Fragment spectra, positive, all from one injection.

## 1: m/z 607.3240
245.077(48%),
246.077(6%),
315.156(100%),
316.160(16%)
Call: The ion is C34H48NaO8+. Class: Benzene and substituted derivatives. Confidence 0.97. Elutes at 440 s.
Annotated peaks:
315.156 = C17H24NaO4+
245.077 = C12H14NaO4+

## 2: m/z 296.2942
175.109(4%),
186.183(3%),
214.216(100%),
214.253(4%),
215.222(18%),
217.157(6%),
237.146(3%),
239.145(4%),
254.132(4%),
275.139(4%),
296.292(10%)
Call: The ion is C19H38NO+. Confidence 0.95. Elutes at 490 s.
Annotated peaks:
296.292 = C19H38NO+ (precursor)
214.216 = C13H28NO+ loss of C6H10

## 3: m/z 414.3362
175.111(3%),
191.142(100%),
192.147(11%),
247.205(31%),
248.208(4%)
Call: Ion C27H44NO2+, likely [M+NH4]+ of C27H40O2; structure open. Confidence 0.96. Elutes at 507 s.
Annotated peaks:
247.205 = C17H27O+
191.142 = C13H19O+

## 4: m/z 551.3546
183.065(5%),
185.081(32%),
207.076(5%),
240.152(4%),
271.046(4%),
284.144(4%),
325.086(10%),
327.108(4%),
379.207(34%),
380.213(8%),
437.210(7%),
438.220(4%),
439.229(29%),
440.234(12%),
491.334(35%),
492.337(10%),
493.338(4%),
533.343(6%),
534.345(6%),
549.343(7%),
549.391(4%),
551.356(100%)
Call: Ion C29H52NaO8+, likely [M+Na]+ of C29H52O8; structure open. Confidence 0.94. Elutes at 540 s.
Annotated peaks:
551.356 = C29H52NaO8+ (precursor)
533.343 = C29H50NaO7+ loss of H2O
491.334 = C27H48NaO6+ loss of C2H4O2
439.229 = C21H36NaO8+
438.220 = C21H35NaO8+•
379.207 = C19H32NaO6+
240.152 = C17H20O+•
185.081 = C9H13O4+
183.065 = C9H11O4+

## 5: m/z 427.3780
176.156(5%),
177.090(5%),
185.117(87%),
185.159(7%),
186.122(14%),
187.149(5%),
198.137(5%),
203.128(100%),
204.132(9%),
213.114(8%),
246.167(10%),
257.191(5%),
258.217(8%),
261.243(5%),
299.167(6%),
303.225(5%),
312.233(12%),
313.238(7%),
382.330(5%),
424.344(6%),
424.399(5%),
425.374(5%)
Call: Ion C26H51O4+, likely [M+H]+ of C26H50O4; structure open. Class: Fatty Acyls. Confidence 0.96. Elutes at 606 s.
Annotated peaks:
313.238 = C18H33O4+
261.243 = C15H33O3+
203.128 = C10H19O4+
185.117 = C10H17O3+
Possible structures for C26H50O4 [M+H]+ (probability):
Dioctyl sebacate, CCCCCCCCOC(=O)CCCCCCCCC(=O)OCCCCCCCC 0.46
other 0.54

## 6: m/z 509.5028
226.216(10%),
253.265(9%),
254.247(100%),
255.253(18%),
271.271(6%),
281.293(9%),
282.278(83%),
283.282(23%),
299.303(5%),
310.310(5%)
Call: Ion C32H65N2O2+, likely [M+H]+ of C32H64N2O2; structure open. Confidence 0.94. Elutes at 636 s.
Annotated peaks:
310.310 = C20H40NO+
282.278 = C18H36NO+
254.247 = C16H32NO+
253.265 = C16H33N2+
226.216 = C14H28NO+
Possible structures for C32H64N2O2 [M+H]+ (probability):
N-[2-(tetradecanoylamino)ethyl]hexadecanamide, CCCCCCCCCCCCCCCC(=O)NCCNC(=O)CCCCCCCCCCCCC 0.50
other 0.50

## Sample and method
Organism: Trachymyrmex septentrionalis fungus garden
Mass spectrometer: maXis
Sample: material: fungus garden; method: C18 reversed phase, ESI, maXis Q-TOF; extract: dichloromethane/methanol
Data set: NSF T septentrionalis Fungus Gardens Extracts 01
